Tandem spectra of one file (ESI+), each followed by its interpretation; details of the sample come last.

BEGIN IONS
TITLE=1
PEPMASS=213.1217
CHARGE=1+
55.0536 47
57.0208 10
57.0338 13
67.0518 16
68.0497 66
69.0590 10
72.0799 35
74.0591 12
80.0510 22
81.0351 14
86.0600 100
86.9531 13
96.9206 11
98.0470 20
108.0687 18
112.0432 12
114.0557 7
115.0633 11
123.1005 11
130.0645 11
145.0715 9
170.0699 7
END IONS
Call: C10H17N2O3+; most likely C10H16N2O3 as [M+H]+. No structure assigned. Confidence 0.91. Retention time: 45 s.
Peak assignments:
m/z 55.0536 C4H7+ (C6H10N2O3 lost)
m/z 57.0338 C3H5O+ (C7H12N2O2 lost)
m/z 68.0497 C4H6N+ (C6H11NO3 lost)
m/z 72.0799 C4H10N+ (C6H7NO3 lost)
m/z 74.0591 C3H8NO+ (C7H9NO2 lost)
m/z 86.0600 C4H8NO+ (C6H9NO2 lost)
m/z 114.0557 C5H8NO2+ (C5H9NO lost)
m/z 130.0645 C9H8N+ (CH9NO3 lost)
Structure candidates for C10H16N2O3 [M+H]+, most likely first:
0.49 CC(C)C1NC(=O)C2CC(O)CN2C1=O
0.10 CC(C)C1NC(=O)C2C(O)CCN2C1=O
0.41 not listed

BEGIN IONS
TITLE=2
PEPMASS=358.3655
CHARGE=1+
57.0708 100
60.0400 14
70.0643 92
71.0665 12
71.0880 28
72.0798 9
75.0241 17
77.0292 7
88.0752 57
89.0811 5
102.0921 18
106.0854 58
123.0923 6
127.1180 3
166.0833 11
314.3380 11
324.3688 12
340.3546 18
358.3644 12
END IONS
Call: Composition C22H48NO2+; not identified further. Confidence 1.00. Retention time: 174 s.
Peak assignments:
m/z 57.0708 C4H9+
m/z 314.3380 C20H44NO+ (C2H4O lost)
m/z 340.3546 C22H46NO+ (H2O lost)
m/z 358.3644 precursor

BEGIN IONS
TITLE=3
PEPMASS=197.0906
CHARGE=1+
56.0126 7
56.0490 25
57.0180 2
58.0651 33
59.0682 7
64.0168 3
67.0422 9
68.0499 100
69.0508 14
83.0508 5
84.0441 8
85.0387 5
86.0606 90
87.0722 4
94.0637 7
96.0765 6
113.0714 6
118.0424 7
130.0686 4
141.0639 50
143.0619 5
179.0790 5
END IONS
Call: C9H13N2O3+; most likely C9H12N2O3 as [M+H]+. No structure assigned. Confidence 0.89. Retention time: 37 s.
Peak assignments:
m/z 56.0126 C2H2NO+ (C7H11NO2 lost)
m/z 56.0490 C3H6N+ (C6H7NO3 lost)
m/z 58.0651 C3H8N+ (C6H5NO3 lost)
m/z 68.0499 C4H6N+ (C5H7NO3 lost)
m/z 84.0441 C4H6NO+ (C5H7NO2 lost)
m/z 85.0387 C3H5N2O+ (C6H8O2 lost)
m/z 86.0606 C4H8NO+ (C5H5NO2 lost)
m/z 94.0637 C6H8N+ (C3H5NO3 lost)
m/z 113.0714 C5H9N2O+ (C4H4O2 lost)
m/z 141.0639 C6H9N2O2+ (C3H4O lost)
Structure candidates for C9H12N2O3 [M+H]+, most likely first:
0.04 C=CCN1C(=O)N2CCCC2(O)C1=O
0.03 C=CCN1C(=O)C2CC(O)CN2C1=O (in silico)
0.03 C=CC1NC(=O)C2CC(O)CN2C1=O (in silico)
0.03 O=C1C2CC(O)CN2C(=O)N1C1CC1 (in silico)
0.87 not listed

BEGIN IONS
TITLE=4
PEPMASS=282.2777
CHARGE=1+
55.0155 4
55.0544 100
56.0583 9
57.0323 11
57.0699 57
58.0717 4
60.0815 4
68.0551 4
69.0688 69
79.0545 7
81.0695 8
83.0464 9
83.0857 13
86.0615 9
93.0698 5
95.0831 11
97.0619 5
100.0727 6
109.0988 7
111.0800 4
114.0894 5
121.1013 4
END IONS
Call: Composition C18H36NO+; not identified further. Class: Fatty Acyls. Confidence 1.00. Retention time: 180 s.
Peak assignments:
m/z 55.0544 C4H7+
m/z 57.0323 C3H5O+
m/z 57.0699 C4H9+
m/z 60.0815 C3H10N+
m/z 69.0688 C5H9+
m/z 79.0545 C6H7+
m/z 81.0695 C6H9+
m/z 83.0857 C6H11+ (C12H25NO lost)
m/z 93.0698 C7H9+ (C11H27NO lost)
m/z 114.0894 C6H12NO+ (C12H24 lost)
m/z 121.1013 C9H13+ (C9H23NO lost)

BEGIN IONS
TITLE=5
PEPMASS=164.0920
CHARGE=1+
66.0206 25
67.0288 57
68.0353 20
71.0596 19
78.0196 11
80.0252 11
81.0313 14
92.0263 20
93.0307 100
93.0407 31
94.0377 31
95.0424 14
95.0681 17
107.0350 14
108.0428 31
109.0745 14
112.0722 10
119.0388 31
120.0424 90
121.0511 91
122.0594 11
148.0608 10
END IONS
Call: [M+H]+ of C7H9N5. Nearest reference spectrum 6-dimethylaminopurine, CN(C)c1ncnc2[nH]cnc12; the fit is partial, so an isomer is as likely. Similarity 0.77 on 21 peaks. Retention time: 31 s.
Peak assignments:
m/z 67.0288 C3H3N2+ (C4H7N3 lost)
m/z 71.0596 C3H7N2+ (C4H3N3 lost)
m/z 107.0350 C4H3N4+ (C3H7N lost)
m/z 121.0511 C5H5N4+ (C2H5N lost)
m/z 148.0608 C6H6N5+ (CH4 lost)

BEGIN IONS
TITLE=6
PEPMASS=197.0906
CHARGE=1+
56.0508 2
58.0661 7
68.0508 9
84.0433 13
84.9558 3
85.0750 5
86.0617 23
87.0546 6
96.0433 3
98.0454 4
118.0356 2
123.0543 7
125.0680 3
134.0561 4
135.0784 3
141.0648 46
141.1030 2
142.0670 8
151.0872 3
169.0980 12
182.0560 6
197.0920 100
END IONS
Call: Composition C9H13N2O3+; not identified further. Confidence 0.99. Retention time: 37 s.
Peak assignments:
m/z 56.0508 C3H6N+ (C6H7NO3 lost)
m/z 58.0661 C3H8N+ (C6H5NO3 lost)
m/z 68.0508 C4H6N+ (C5H7NO3 lost)
m/z 84.0433 C4H6NO+ (C5H7NO2 lost)
m/z 85.0750 C4H9N2+ (C5H4O3 lost)
m/z 87.0546 C3H7N2O+ (C6H6O2 lost)
m/z 96.0433 C5H6NO+ (C4H7NO2 lost)
m/z 123.0543 C6H7N2O+ (C3H6O2 lost)
m/z 141.0648 C6H9N2O2+ (C3H4O lost)
m/z 141.1030 C7H13N2O+ (C2O2 lost)
m/z 151.0872 C8H11N2O+ (CH2O2 lost)
m/z 169.0980 C8H13N2O2+ (CO lost)
m/z 197.0920 precursor
Structure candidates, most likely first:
0.11 CC=C1NC(=O)C2CC(O)CN2C1=O as [M+H]+ (in silico)
0.05 O=C1NC(CCO)C(=O)N2CC(O)CC12 as [M+H-H2O]+
0.84 not listed

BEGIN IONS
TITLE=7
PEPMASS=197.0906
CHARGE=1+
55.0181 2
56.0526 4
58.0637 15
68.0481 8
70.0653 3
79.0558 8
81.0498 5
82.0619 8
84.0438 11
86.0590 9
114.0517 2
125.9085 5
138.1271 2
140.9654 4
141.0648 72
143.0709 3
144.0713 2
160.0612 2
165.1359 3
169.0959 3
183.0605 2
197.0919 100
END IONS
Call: Composition C9H13N2O3+; not identified further. Confidence 0.99. Retention time: 39 s.
Peak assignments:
m/z 58.0637 C3H8N+ (C6H5NO3 lost)
m/z 68.0481 C4H6N+ (C5H7NO3 lost)
m/z 70.0653 C4H8N+ (C5H5NO3 lost)
m/z 84.0438 C4H6NO+ (C5H7NO2 lost)
m/z 86.0590 C4H8NO+ (C5H5NO2 lost)
m/z 141.0648 C6H9N2O2+ (C3H4O lost)
m/z 197.0919 precursor
Structure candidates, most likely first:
0.11 CC=C1NC(=O)C2CC(O)CN2C1=O as [M+H]+ (in silico)
0.05 O=C1NC(CCO)C(=O)N2CC(O)CC12 as [M+H-H2O]+
0.84 not listed

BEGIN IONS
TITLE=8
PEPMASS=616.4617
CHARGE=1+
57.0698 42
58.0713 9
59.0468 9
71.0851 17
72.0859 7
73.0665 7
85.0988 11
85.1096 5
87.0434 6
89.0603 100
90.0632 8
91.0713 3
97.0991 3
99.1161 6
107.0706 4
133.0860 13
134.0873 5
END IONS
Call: C30H66NO11+; most likely C30H62O11 as [M+NH4]+. No structure assigned. Class: Organooxygen compounds. Confidence 0.94. Retention time: 139 s.
Peak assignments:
m/z 57.0698 C4H9+
m/z 71.0851 C5H11+
m/z 87.0434 C4H7O2+
m/z 89.0603 C4H9O2+
m/z 99.1161 C7H15+
m/z 107.0706 C4H11O3+
m/z 133.0860 C6H13O3+
Structure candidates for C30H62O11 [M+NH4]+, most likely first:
0.46 CCCCCCCCCCOCCOCCOCCOCCOCCOCCOCCOCCOCCOCCO
0.54 not listed

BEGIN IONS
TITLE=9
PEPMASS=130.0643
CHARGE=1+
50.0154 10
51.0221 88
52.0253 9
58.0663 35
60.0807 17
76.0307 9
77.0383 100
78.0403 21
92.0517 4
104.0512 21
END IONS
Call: Composition C9H8N+; not identified further. Confidence 1.00. Retention time: 81 s.
Peak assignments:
m/z 51.0221 C4H3+ (C5H5N lost)
m/z 77.0383 C6H5+ (C3H3N lost)

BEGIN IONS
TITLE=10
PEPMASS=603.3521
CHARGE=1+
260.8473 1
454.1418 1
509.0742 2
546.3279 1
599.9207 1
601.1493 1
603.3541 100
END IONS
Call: Not annotated. Retention time: 197 s.

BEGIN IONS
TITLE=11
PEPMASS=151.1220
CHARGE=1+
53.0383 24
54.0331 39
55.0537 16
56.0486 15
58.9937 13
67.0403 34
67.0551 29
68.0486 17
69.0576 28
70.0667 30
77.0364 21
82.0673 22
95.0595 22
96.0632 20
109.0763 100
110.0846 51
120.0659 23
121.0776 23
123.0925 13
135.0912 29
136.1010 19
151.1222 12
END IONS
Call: C9H15N2+; most likely C9H14N2 as [M+H]+. No structure assigned. Confidence 0.95. Retention time: 47 s.
Peak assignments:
m/z 53.0383 C4H5+ (C5H10N2 lost)
m/z 54.0331 C3H4N+ (C6H11N lost)
m/z 55.0537 C4H7+ (C5H8N2 lost)
m/z 56.0486 C3H6N+ (C6H9N lost)
m/z 67.0551 C5H7+ (C4H8N2 lost)
m/z 68.0486 C4H6N+ (C5H9N lost)
m/z 95.0595 C5H7N2+ (C4H8 lost)
m/z 109.0763 C6H9N2+ (C3H6 lost)
m/z 123.0925 C7H11N2+ (C2H4 lost)
m/z 135.0912 C8H11N2+ (CH4 lost)
m/z 151.1222 precursor
Structure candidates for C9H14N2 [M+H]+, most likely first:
0.25 2,5-diethyl-3-methylpyrazine, CCc1cnc(CC)c(C)n1
0.18 2,5-Dimethyl-3-propylpyrazine, CCCc1nc(C)cnc1C
0.15 Diethylmethyl pyrazine, CCc1ncc(C)nc1CC
0.03 2-Butyl-3-methylpyrazine, CCCCc1nccnc1C
0.39 not listed

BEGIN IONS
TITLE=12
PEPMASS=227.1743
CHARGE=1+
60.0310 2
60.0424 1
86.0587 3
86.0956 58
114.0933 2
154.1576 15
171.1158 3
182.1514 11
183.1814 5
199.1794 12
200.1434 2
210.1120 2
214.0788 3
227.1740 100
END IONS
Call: C12H23N2O2+; most likely C12H22N2O2 as [M+H]+. No structure assigned. Class: Carboxylic acids and derivatives. Confidence 0.96. Retention time: 87 s.
Peak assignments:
m/z 86.0587 C4H8NO+ (C8H15NO lost)
m/z 86.0956 C5H12N+ (C7H11NO2 lost)
m/z 154.1576 C10H20N+ (C2H3NO2 lost)
m/z 199.1794 C11H23N2O+ (CO lost)
m/z 227.1740 precursor
Structure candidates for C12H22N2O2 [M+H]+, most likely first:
0.51 Cyclo(L-leucyl-leucyl), CC(C)CC1NC(=O)C(CC(C)C)NC1=O
0.04 Cyclo-(Leu-Ile), CCC(C)C1N=C(O)C(CC(C)C)N=C1O
0.45 not listed

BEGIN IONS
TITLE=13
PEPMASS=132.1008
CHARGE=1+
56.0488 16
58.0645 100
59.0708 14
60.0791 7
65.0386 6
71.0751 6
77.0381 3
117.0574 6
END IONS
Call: Composition C6H14NO2+; not identified further. Confidence 1.00. Retention time: 239 s.
Peak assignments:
m/z 56.0488 C3H6N+ (C3H8O2 lost)
m/z 58.0645 C3H8N+ (C3H6O2 lost)
m/z 60.0791 C3H10N+ (C3H4O2 lost)
m/z 65.0386 C5H5+ (CH9NO2 lost)
Structure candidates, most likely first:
0.04 (2-hydroxy-3-oxopropyl)-trimethylazanium, C[N+](C)(C)CC(O)C=O as [M]+
0.04 acetyloxymethyl(trimethyl)azanium, CC(=O)OC[N+](C)(C)C as [M]+
0.04 Beta-alanine betaine, C[N+](C)(C)CCC(=O)[O-] as [M]+
0.88 not listed

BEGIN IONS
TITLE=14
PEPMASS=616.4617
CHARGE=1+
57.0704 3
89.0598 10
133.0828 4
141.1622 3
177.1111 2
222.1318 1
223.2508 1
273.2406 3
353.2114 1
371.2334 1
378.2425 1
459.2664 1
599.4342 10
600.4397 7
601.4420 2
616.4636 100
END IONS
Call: C30H66NO11+; most likely C30H62O11 as [M+NH4]+. No structure assigned. Class: Organooxygen compounds. Confidence 0.94. Retention time: 139 s.
Peak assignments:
m/z 57.0704 C4H9+
m/z 89.0598 C4H9O2+
m/z 141.1622 C10H21+
m/z 177.1111 C8H17O4+
m/z 222.1318 C9H20NO5+
m/z 273.2406 C16H33O3+
m/z 599.4342 C30H63O11+ (NH3 lost)
m/z 616.4636 precursor
Structure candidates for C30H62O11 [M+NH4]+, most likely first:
0.46 CCCCCCCCCCOCCOCCOCCOCCOCCOCCOCCOCCOCCOCCO
0.54 not listed

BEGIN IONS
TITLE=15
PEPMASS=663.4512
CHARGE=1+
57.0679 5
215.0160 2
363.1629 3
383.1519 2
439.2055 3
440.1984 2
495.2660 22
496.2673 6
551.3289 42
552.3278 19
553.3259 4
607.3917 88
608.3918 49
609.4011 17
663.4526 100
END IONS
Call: C42H63O4P, [M+H]+: Tris(2,4-di-tert-butylphenyl)phosphate or an isomer (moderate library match). CC(C)(C)c1ccc(OP(=O)(Oc2ccc(C(C)(C)C)cc2C(C)(C)C)Oc2ccc(C(C)(C)C)cc2C(C)(C)C)c(C(C)(C)C)c1. (Organic acids and derivatives > Organic phosphoric acids and derivatives). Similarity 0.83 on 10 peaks. Retention time: 228 s.
Peak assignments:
m/z 439.2055 C26H32O4P+
m/z 495.2660 C30H40O4P+ (C12H24 lost)
m/z 551.3289 C34H48O4P+ (C8H16 lost)
m/z 607.3917 C38H56O4P+ (C4H8 lost)
m/z 609.4011 C38H58O4P+ (C4H6 lost)
m/z 663.4526 precursor

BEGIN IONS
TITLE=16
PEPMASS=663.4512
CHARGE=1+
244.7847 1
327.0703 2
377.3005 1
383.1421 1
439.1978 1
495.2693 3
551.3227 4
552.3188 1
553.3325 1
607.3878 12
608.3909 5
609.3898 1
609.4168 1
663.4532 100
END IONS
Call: C42H63O4P, [M+H]+: Tris(2,4-di-tert-butylphenyl)phosphate or an isomer (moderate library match). CC(C)(C)c1ccc(OP(=O)(Oc2ccc(C(C)(C)C)cc2C(C)(C)C)Oc2ccc(C(C)(C)C)cc2C(C)(C)C)c(C(C)(C)C)c1. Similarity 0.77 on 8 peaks. Retention time: 228 s.
Peak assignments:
m/z 383.1421 C22H24O4P+
m/z 495.2693 C30H40O4P+ (C12H24 lost)
m/z 607.3878 C38H56O4P+ (C4H8 lost)
m/z 663.4532 precursor

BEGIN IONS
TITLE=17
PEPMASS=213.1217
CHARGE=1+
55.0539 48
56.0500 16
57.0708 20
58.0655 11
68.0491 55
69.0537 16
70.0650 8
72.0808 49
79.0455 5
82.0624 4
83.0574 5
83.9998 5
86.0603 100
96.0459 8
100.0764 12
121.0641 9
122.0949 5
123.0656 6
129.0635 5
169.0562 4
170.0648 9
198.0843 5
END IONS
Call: C10H17N2O3+; most likely C10H16N2O3 as [M+H]+. No structure assigned. Confidence 0.95. Retention time: 43 s.
Peak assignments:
m/z 55.0539 C4H7+ (C6H10N2O3 lost)
m/z 56.0500 C3H6N+ (C7H11NO3 lost)
m/z 57.0708 C4H9+ (C6H8N2O3 lost)
m/z 58.0655 C3H8N+ (C7H9NO3 lost)
m/z 68.0491 C4H6N+ (C6H11NO3 lost)
m/z 70.0650 C4H8N+ (C6H9NO3 lost)
m/z 72.0808 C4H10N+ (C6H7NO3 lost)
m/z 86.0603 C4H8NO+ (C6H9NO2 lost)
m/z 100.0764 C5H10NO+ (C5H7NO2 lost)
m/z 121.0641 C8H9O+ (C2H8N2O2 lost)
m/z 122.0949 C8H12N+ (C2H5NO3 lost)
Structure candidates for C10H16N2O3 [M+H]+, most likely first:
0.49 CC(C)C1NC(=O)C2CC(O)CN2C1=O
0.10 CC(C)C1NC(=O)C2C(O)CCN2C1=O
0.41 not listed

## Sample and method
Species: Antarctic bacteria
Instrument: Agilent QTOF
Treatment: untreated control
Medium: M1
Title: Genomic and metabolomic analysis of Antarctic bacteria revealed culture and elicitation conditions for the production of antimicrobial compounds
Tags: Metabolome, Antarctic, Bacteria
